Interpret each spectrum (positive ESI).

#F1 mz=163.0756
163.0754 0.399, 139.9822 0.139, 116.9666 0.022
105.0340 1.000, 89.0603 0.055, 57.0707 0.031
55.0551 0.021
The ion is C10H11O2+. (p = 0.98). RT = 30.0 min.
Structure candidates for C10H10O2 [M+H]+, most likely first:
30% Allyl benzoate, C=CCOC(=O)c1ccccc1
4% Benzoylacetone, CC(=O)CC(=O)c1ccccc1
66% none of these
Assigned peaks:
105.0340: C7H5O+
163.0754: C10H11O2+ precursor

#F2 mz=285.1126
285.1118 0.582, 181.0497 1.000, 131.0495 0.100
Ion C17H17O4+, likely [M+H]+ of C17H16O4; structure open. Class: Flavonoids. (p = 0.98). RT = 30.3 min.
Assigned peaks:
131.0495: C9H7O+
181.0497: C9H9O4+
285.1118: C17H17O4+ precursor

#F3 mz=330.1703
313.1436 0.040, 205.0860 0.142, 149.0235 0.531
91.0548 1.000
[M+NH4]+ of C19H20O4: Benzyl butyl phthalate, CCCCOC(=O)c1ccccc1C(=O)OCc1ccccc1, or an isomer much like it. Class: Benzene and substituted derivatives. (p = 0.97). RT = 30.7 min.
Structure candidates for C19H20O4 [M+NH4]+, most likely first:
97% Benzyl butyl phthalate, CCCCOC(=O)c1ccccc1C(=O)OCc1ccccc1
3% none of these
Assigned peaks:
91.0548: C7H7+
149.0235: C8H5O3+
205.0860: C12H13O3+
313.1436: C19H21O4+

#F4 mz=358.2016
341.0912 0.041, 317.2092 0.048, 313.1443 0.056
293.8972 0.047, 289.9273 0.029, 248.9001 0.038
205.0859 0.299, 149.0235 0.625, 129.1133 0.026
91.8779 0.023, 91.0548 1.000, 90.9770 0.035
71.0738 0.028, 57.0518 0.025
Ion C21H28NO4+, likely [M+NH4]+ of C21H24O4; structure open. Class: Benzene and substituted derivatives. (p = 0.97). RT = 30.7 min.
Structure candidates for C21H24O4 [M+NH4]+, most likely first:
11% 1-O-butyl 2-O-(1-phenylpropyl) benzene-1,2-dicarboxylate, CCCCOC(=O)c1ccccc1C(=O)OC(CC)c1ccccc1
6% 1-O-butyl 2-O-(3-phenylpropyl) benzene-1,2-dicarboxylate, CCCCOC(=O)c1ccccc1C(=O)OCCCc1ccccc1
3% 1-O-butyl 3-O-(3-phenylpropyl) benzene-1,3-dicarboxylate, CCCCOC(=O)c1cccc(C(=O)OCCCc2ccccc2)c1
80% none of these
Assigned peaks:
91.0548: C7H7+
149.0235: C8H5O3+
205.0859: C12H13O3+
313.1443: C19H21O4+

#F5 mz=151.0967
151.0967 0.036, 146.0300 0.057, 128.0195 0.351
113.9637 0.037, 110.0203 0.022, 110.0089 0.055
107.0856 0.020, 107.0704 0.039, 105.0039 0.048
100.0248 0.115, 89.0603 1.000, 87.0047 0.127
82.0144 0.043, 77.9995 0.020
The ion is C6H15O4+. Class: Organooxygen compounds. Possibly formed in the source. (p = 1.00). RT = 30.7 min.
Assigned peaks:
89.0603: C4H9O2+
151.0967: C6H15O4+ precursor

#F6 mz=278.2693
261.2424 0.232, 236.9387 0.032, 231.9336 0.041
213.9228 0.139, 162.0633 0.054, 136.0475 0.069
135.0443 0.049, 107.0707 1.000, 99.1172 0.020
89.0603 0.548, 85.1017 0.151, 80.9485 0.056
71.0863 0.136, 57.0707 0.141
Ion C15H36NO3+, likely [M+NH4]+ of C15H32O3; structure open. Class: Organooxygen compounds. (p = 0.94). RT = 30.9 min.
Structure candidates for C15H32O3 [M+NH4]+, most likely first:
40% 2-(2-undecoxyethoxy)ethanol, CCCCCCCCCCCOCCOCCO
5% 2-[2-(9-methyldecoxy)ethoxy]ethanol, CC(C)CCCCCCCCOCCOCCO
55% none of these
Assigned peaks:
57.0707: C4H9+
71.0863: C5H11+
85.1017: C6H13+
107.0707: C4H11O3+
261.2424: C15H33O3+

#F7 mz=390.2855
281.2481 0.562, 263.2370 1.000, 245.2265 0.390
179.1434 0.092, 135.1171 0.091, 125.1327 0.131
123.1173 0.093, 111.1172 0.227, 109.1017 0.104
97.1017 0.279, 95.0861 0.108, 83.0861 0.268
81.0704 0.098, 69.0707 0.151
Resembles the [M+NH4]+ spectrum of bempedoic acid (CC(C)(CCCCCC(O)CCCCCC(C)(C)C(=O)O)C(=O)O, m/z 362.2901); the precursor differs by +CO. Ion C20H40NO6+, neutral C20H36O6. The link is tentative. RT = 31.1 min.
Assigned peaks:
69.0707: C5H9+
81.0704: C6H9+
83.0861: C6H11+
95.0861: C7H11+
97.1017: C7H13+
109.1017: C8H13+
111.1172: C8H15+
123.1173: C9H15+
125.1327: C9H17+
135.1171: C10H15+
179.1434: C12H19O+
245.2265: C18H29+
263.2370: C18H31O+
281.2481: C18H33O2+

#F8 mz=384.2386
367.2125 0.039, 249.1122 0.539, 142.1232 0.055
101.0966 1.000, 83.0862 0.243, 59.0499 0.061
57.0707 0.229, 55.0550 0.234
The ion is C20H34NO6+. Class: Benzene and substituted derivatives. (p = 1.00). RT = 31.3 min.
Assigned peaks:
55.0550: C4H7+
57.0707: C4H9+
59.0499: C3H7O+
83.0862: C6H11+
101.0966: C6H13O+

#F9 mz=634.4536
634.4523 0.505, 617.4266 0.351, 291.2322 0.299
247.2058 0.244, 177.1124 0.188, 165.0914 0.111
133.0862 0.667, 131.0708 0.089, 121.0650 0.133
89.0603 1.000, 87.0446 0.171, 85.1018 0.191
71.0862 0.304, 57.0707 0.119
[M+NH4]+ of Nonoxynol-9 (C33H60O10); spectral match. CCCCCCCCCc1ccc(OCCOCCOCCOCCOCCOCCOCCOCCOCCO)cc1. RT = 31.6 min.
Assigned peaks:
57.0707: C4H9+
71.0862: C5H11+
85.1018: C6H13+
87.0446: C4H7O2+
89.0603: C4H9O2+
121.0650: C8H9O+
131.0708: C6H11O3+
133.0862: C6H13O3+
165.0914: C10H13O2+
177.1124: C8H17O4+
247.2058: C17H27O+
291.2322: C19H31O2+
617.4266: C33H61O10+
634.4523: C33H64NO10+ precursor

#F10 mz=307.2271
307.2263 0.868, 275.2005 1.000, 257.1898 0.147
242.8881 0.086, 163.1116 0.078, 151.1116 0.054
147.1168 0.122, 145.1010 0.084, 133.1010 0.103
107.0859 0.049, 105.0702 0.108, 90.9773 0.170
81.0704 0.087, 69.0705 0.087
The ion is C19H31O3+. (p = 1.00). RT = 31.7 min.
Assigned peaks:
69.0705: C5H9+
81.0704: C6H9+
105.0702: C8H9+
107.0859: C8H11+
133.1010: C10H13+
145.1010: C11H13+
147.1168: C11H15+
151.1116: C10H15O+
163.1116: C11H15O+
257.1898: C18H25O+
275.2005: C18H27O2+
307.2263: C19H31O3+ precursor

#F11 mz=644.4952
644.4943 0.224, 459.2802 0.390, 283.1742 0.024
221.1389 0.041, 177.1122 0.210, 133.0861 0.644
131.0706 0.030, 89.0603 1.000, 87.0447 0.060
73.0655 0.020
Ion C32H70NO11+, likely [M+NH4]+ of C32H66O11; structure open. Class: Organooxygen compounds. (p = 0.90). RT = 31.8 min.
Structure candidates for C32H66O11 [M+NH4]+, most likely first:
37% CCCCCCCCCCCCOCCOCCOCCOCCOCCOCCOCCOCCOCCOCCO
6% CC(C)CC(C)CC(CC(C)C)OCCOCCOCCOCCOCCOCCOCCOCCOCCOCCO
4% CCCCCCCCCCC(C)OCCOCCOCCOCCOCCOCCOCCOCCOCCOCCO (in silico)
53% none of these
Assigned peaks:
87.0447: C4H7O2+
89.0603: C4H9O2+
133.0861: C6H13O3+
177.1122: C8H17O4+
221.1389: C10H21O5+
459.2802: C20H43O11+
644.4943: C32H70NO11+ precursor

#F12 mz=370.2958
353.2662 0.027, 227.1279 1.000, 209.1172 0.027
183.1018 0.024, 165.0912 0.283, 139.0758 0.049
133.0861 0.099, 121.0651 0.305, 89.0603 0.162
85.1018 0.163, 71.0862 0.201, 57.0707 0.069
Ion C21H40NO4+, likely [M+NH4]+ of C21H36O4; structure open. (p = 0.97). RT = 32.0 min.
Structure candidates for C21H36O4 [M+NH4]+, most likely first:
29% CCCCCCC(C)(C)c1ccc(OCCOCCOCCO)cc1
71% none of these
Assigned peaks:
57.0707: C4H9+
71.0862: C5H11+
85.1018: C6H13+
121.0651: C8H9O+
139.0758: C8H11O2+
165.0912: C10H13O2+
227.1279: C12H19O4+

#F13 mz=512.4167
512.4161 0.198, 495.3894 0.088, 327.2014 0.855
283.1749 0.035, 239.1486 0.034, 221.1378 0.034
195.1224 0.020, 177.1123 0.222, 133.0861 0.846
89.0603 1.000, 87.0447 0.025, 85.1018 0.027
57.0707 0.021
Ion C26H58NO8+, likely [M+NH4]+ of C26H54O8; structure open. Class: Organooxygen compounds. (p = 0.96). RT = 32.0 min.
Structure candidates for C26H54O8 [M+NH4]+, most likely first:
30% Dodecylheptaglycol, CCCCCCCCCCCCOCCOCCOCCOCCOCCOCCOCCO
5% CCCCCCCCCCC(C)OCCOCCOCCOCCOCCOCCOCCO (in silico)
65% none of these
Assigned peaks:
89.0603: C4H9O2+
133.0861: C6H13O3+
177.1123: C8H17O4+
327.2014: C14H31O8+
495.3894: C26H55O8+
512.4161: C26H58NO8+ precursor

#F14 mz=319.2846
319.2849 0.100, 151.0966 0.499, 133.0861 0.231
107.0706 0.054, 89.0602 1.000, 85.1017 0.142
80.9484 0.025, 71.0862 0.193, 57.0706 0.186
Neutral formula C18H38O4 ([M+H]+); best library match Triethylene Glycol Monododecyl Ether, SMILES CCCCCCCCCCCCOCCOCCOCCO. Branching and double-bond position are not determined by this spectrum. RT = 33.2 min.
Assigned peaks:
57.0706: C4H9+
71.0862: C5H11+
85.1017: C6H13+
107.0706: C4H11O3+
151.0966: C6H15O4+
319.2849: C18H39O4+ precursor

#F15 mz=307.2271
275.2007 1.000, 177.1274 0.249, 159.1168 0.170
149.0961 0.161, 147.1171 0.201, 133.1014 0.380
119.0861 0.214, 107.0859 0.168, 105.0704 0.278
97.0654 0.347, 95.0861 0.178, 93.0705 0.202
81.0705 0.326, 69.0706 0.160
The ion is C19H31O3+. (p = 1.00). RT = 33.5 min.
Assigned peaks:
69.0706: C5H9+
81.0705: C6H9+
93.0705: C7H9+
95.0861: C7H11+
97.0654: C6H9O+
105.0704: C8H9+
107.0859: C8H11+
119.0861: C9H11+
133.1014: C10H13+
147.1171: C11H15+
149.0961: C10H13O+
159.1168: C12H15+
177.1274: C12H17O+
275.2007: C18H27O2+

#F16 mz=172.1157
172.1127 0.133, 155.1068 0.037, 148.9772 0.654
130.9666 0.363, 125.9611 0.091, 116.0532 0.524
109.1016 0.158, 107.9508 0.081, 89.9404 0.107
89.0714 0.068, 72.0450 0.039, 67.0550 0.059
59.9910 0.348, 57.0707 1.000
Ion C9H18NS+, likely [M+H]+ of C9H17NS; structure open. (p = 0.98). RT = 33.8 min.
Structure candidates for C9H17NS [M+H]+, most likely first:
12% 1-isothiocyanato-2,4,4-trimethylpentane, CC(CN=C=S)CC(C)(C)C
11% 1-isothiocyanatooctane, CCCCCCCCN=C=S
9% CC(C)CCCCCN=C=S (in silico)
3% 1-isothiocyanato-2-methylheptane, CCCCCC(C)CN=C=S
65% none of these
Assigned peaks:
57.0707: C4H9+
59.9910: CH2NS+
67.0550: C5H7+
109.1016: C8H13+
116.0532: C5H10NS+

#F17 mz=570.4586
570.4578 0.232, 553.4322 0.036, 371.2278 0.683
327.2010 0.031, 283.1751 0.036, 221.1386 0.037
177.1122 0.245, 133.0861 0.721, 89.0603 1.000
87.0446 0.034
Ion C29H64NO9+, likely [M+NH4]+ of C29H60O9; structure open. Class: Organooxygen compounds. (p = 0.96). RT = 34.2 min.
Structure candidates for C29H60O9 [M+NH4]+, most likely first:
26% CCCCCCCCCCCC(C)OCCOCCOCCOCCOCCOCCOCCOCCO
14% CCCCCCCCCCCCCOCCOCCOCCOCCOCCOCCOCCOCCO
4% CCCCCCCCCCC(CC)OCCOCCOCCOCCOCCOCCOCCOCCO (in silico)
3% CCCCCCC(CCCCCC)OCCOCCOCCOCCOCCOCCOCCOCCO (in silico)
53% none of these
Assigned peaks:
89.0603: C4H9O2+
133.0861: C6H13O3+
177.1122: C8H17O4+
371.2278: C16H35O9+
570.4578: C29H64NO9+ precursor

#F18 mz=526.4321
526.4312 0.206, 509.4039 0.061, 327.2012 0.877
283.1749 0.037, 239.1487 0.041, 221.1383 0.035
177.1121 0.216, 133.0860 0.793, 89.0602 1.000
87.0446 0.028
Ion C27H60NO8+, likely [M+NH4]+ of C27H56O8; structure open. Class: Organooxygen compounds. (p = 0.99). RT = 34.4 min.
Structure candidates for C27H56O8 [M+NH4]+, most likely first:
19% CCCCCCCCCCCCCOCCOCCOCCOCCOCCOCCOCCO
10% CCCCCCCCCCCC(C)OCCOCCOCCOCCOCCOCCOCCO (in silico)
71% none of these
Assigned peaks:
239.1487: C10H23O6+
327.2012: C14H31O8+
509.4039: C27H57O8+
526.4312: C27H60NO8+ precursor

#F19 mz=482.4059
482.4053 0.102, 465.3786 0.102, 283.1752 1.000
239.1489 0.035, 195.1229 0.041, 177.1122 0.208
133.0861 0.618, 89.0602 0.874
Ion C25H56NO7+, likely [M+NH4]+ of C25H52O7; structure open. Class: Organooxygen compounds. (p = 0.92). RT = 34.5 min.
Structure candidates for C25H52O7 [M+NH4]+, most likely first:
28% CCCCCCCCCCCCCOCCOCCOCCOCCOCCOCCO
6% CCCCCCCCCCCC(C)OCCOCCOCCOCCOCCOCCO (in silico)
66% none of these
Assigned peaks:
195.1229: C8H19O5+
283.1752: C12H27O7+
465.3786: C25H53O7+
482.4053: C25H56NO7+ precursor

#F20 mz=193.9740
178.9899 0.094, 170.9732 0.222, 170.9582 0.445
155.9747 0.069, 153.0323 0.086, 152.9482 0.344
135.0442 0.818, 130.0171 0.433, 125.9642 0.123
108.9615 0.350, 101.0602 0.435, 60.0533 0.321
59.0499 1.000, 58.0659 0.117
No confident match or formula. RT = 34.8 min

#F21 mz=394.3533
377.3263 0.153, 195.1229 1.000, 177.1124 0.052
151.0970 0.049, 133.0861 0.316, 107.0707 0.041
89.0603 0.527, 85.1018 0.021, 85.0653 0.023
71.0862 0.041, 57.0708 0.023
Ion C21H48NO5+, likely [M+NH4]+ of C21H44O5; structure open. Class: Organooxygen compounds. (p = 0.97). RT = 34.9 min.
Structure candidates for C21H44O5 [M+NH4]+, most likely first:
30% 2-[2-[2-(2-tridecoxyethoxy)ethoxy]ethoxy]ethanol, CCCCCCCCCCCCCOCCOCCOCCOCCO
5% 2-[2-[2-[2-(11-methyldodecoxy)ethoxy]ethoxy]ethoxy]ethanol, CC(C)CCCCCCCCCCOCCOCCOCCOCCO
65% none of these
Assigned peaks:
71.0862: C5H11+
107.0707: C4H11O3+
151.0970: C6H15O4+
195.1229: C8H19O5+
377.3263: C21H45O5+

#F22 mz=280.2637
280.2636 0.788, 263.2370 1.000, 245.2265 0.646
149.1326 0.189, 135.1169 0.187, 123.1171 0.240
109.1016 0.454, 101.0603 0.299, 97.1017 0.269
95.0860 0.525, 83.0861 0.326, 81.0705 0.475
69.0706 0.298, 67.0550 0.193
The ion is C18H34NO+. (p = 1.00). RT = 35.0 min.
Assigned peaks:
67.0550: C5H7+
69.0706: C5H9+
81.0705: C6H9+
83.0861: C6H11+
95.0860: C7H11+
97.1017: C7H13+
109.1016: C8H13+
123.1171: C9H15+
135.1169: C10H15+
149.1326: C11H17+
245.2265: C18H29+
263.2370: C18H31O+
280.2636: C18H34NO+ precursor

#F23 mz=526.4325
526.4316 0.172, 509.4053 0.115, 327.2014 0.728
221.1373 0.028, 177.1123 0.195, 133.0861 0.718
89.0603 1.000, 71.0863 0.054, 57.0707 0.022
Ion C27H60NO8+, likely [M+NH4]+ of C27H56O8; structure open. Class: Organooxygen compounds. (p = 0.99). RT = 35.1 min.
Structure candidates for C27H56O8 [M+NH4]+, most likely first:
19% CCCCCCCCCCCCCOCCOCCOCCOCCOCCOCCOCCO
10% CCCCCCCCCCCC(C)OCCOCCOCCOCCOCCOCCOCCO (in silico)
71% none of these
Assigned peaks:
71.0863: C5H11+
327.2014: C14H31O8+
509.4053: C27H57O8+
526.4316: C27H60NO8+ precursor

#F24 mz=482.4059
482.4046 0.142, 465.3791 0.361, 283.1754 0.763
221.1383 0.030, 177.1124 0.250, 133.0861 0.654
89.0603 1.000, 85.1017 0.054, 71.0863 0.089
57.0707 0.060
Ion C25H56NO7+, likely [M+NH4]+ of C25H52O7; structure open. (p = 0.91). RT = 35.2 min.
Structure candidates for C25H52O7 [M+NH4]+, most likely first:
28% CCCCCCCCCCCCCOCCOCCOCCOCCOCCOCCO
6% CCCCCCCCCCCC(C)OCCOCCOCCOCCOCCOCCO (in silico)
66% none of these
Assigned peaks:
57.0707: C4H9+
71.0863: C5H11+
85.1017: C6H13+
283.1754: C12H27O7+
465.3791: C25H53O7+
482.4046: C25H56NO7+ precursor

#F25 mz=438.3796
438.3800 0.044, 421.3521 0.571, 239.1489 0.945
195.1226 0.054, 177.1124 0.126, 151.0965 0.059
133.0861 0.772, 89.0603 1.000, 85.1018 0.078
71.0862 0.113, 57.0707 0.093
Ion C23H52NO6+, likely [M+NH4]+ of C23H48O6; structure open. Class: Organooxygen compounds. (p = 0.98). RT = 35.4 min.
Structure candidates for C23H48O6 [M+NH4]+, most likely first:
30% 2-[2-[2-[2-(2-tridecoxyethoxy)ethoxy]ethoxy]ethoxy]ethanol, CCCCCCCCCCCCCOCCOCCOCCOCCOCCO
70% none of these
Assigned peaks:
57.0707: C4H9+
71.0862: C5H11+
85.1018: C6H13+
151.0965: C6H15O4+
195.1226: C8H19O5+
239.1489: C10H23O6+
421.3521: C23H49O6+
438.3800: C23H52NO6+ precursor

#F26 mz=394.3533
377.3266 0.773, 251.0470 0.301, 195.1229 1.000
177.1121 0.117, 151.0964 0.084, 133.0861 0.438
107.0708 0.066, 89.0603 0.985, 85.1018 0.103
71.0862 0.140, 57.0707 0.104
Ion C21H48NO5+, likely [M+NH4]+ of C21H44O5; structure open. Class: Organooxygen compounds. (p = 0.97). RT = 35.4 min.
Structure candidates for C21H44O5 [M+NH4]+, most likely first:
30% 2-[2-[2-(2-tridecoxyethoxy)ethoxy]ethoxy]ethanol, CCCCCCCCCCCCCOCCOCCOCCOCCO
5% 2-[2-[2-[2-(11-methyldodecoxy)ethoxy]ethoxy]ethoxy]ethanol, CC(C)CCCCCCCCCCOCCOCCOCCOCCO
65% none of these
Assigned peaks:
57.0707: C4H9+
71.0862: C5H11+
85.1018: C6H13+
107.0708: C4H11O3+
151.0964: C6H15O4+
195.1229: C8H19O5+
377.3266: C21H45O5+

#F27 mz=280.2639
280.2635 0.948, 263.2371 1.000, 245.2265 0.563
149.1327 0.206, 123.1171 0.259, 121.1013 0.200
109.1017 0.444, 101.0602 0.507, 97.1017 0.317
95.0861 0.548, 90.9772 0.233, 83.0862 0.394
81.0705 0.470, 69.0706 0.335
The ion is C18H34NO+. (p = 1.00). RT = 35.5 min.
Assigned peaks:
69.0706: C5H9+
81.0705: C6H9+
83.0862: C6H11+
95.0861: C7H11+
97.1017: C7H13+
109.1017: C8H13+
121.1013: C9H13+
123.1171: C9H15+
149.1327: C11H17+
245.2265: C18H29+
263.2371: C18H31O+
280.2635: C18H34NO+ precursor

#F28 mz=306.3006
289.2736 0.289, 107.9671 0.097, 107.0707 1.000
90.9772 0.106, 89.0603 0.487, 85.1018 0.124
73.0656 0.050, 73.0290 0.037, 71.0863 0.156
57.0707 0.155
Ion C17H40NO3+, likely [M+NH4]+ of C17H36O3; structure open. Class: Organooxygen compounds. (p = 0.92). RT = 35.7 min.
Structure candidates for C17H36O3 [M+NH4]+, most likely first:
44% 2-(2-tridecoxyethoxy)ethanol, CCCCCCCCCCCCCOCCOCCO
3% 2-[2-(11-methyldodecoxy)ethoxy]ethanol, CC(C)CCCCCCCCCCOCCOCCO
53% none of these
Assigned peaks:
57.0707: C4H9+
71.0863: C5H11+
73.0656: C4H9O+
85.1018: C6H13+
107.0707: C4H11O3+
289.2736: C17H37O3+

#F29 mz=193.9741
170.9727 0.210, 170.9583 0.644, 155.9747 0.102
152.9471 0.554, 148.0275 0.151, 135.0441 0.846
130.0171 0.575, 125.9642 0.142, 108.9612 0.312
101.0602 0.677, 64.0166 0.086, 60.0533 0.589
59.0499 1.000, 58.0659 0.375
No confident match or formula. RT = 36.1 min

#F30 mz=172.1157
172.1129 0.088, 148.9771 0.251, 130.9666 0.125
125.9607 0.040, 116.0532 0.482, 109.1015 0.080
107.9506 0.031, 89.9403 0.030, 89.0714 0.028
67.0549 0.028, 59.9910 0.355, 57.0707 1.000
Ion C9H18NS+, likely [M+H]+ of C9H17NS; structure open. (p = 0.99). RT = 36.2 min.
Structure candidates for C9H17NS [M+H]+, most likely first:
12% 1-isothiocyanato-2,4,4-trimethylpentane, CC(CN=C=S)CC(C)(C)C
11% 1-isothiocyanatooctane, CCCCCCCCN=C=S
9% CC(C)CCCCCN=C=S (in silico)
3% 1-isothiocyanato-2-methylheptane, CCCCCC(C)CN=C=S
65% none of these
Assigned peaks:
57.0707: C4H9+
59.9910: CH2NS+
109.1015: C8H13+
116.0532: C5H10NS+

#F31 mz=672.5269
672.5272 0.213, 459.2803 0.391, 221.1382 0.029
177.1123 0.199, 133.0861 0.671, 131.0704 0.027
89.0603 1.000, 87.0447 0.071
Ion C34H74NO11+, likely [M+NH4]+ of C34H70O11; structure open. Class: Organooxygen compounds. (p = 0.93). RT = 36.2 min.
Structure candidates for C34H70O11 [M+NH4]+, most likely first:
28% CCCCCCCCCCCCCCOCCOCCOCCOCCOCCOCCOCCOCCOCCOCCO
5% CCCCCCCCCCCCC(C)OCCOCCOCCOCCOCCOCCOCCOCCOCCOCCO (in silico)
67% none of these
Assigned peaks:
87.0447: C4H7O2+
89.0603: C4H9O2+
133.0861: C6H13O3+
177.1123: C8H17O4+
459.2803: C20H43O11+
672.5272: C34H74NO11+ precursor

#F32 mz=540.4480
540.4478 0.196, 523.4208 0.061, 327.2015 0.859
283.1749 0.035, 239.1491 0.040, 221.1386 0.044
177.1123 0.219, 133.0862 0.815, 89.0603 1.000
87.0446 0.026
Ion C28H62NO8+, likely [M+NH4]+ of C28H58O8; structure open. Class: Organooxygen compounds. (p = 0.97). RT = 36.6 min.
Structure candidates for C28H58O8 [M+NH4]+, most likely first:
59% CCCCCCCCCCCCCCOCCOCCOCCOCCOCCOCCOCCO
41% none of these
Assigned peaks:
327.2015: C14H31O8+
523.4208: C28H59O8+
540.4478: C28H62NO8+ precursor

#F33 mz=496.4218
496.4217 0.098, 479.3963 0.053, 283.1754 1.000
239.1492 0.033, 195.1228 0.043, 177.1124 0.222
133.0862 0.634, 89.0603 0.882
Ion C26H58NO7+, likely [M+NH4]+ of C26H54O7; structure open. (p = 0.92). RT = 36.7 min.
Structure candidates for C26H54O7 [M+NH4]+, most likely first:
30% 3,6,9,12,15,18-Hexaoxadotriacontan-1-ol, CCCCCCCCCCCCCCOCCOCCOCCOCCOCCOCCO
7% CCCCCCCCCCCCC(C)OCCOCCOCCOCCOCCOCCO (in silico)
63% none of these
Assigned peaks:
195.1228: C8H19O5+
283.1754: C12H27O7+
496.4217: C26H58NO7+ precursor

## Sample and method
Organism or sample type: Piper methysticum
Mass spectrometer: Q Exactive
Material: stem
Strain: Issa
Dataset: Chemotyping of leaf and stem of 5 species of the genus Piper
Tags: piper
Accession: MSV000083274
